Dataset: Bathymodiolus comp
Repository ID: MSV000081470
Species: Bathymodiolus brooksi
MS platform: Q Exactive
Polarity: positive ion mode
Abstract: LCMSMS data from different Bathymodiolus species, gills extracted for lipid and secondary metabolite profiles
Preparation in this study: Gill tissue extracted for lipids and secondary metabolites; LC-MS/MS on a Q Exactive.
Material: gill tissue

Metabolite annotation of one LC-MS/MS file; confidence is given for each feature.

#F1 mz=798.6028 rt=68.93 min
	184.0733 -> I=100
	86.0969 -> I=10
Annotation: Peaks explained: 184.0733 C5H15NO4P+, 86.0969 C5H12N+. Tentative composition C45H85NO8P+.

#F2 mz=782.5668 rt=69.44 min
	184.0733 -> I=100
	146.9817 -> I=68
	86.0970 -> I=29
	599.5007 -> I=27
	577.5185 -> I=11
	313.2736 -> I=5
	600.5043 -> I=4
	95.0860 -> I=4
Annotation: Fragments: 599.5007 C37H68NaO4+, 146.9817 C2H5NaO4P+, 86.0970 C5H12N+. The ion is C42H82NNaO8P+. Class: Glycerophospholipids.

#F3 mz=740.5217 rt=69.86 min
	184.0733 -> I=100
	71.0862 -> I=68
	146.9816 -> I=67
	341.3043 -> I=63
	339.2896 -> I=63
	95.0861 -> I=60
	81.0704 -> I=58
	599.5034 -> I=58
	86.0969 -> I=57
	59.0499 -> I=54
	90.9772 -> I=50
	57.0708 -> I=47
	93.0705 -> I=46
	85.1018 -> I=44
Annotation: The ion is C41H75NO8P+. Class: Glycerophospholipids.
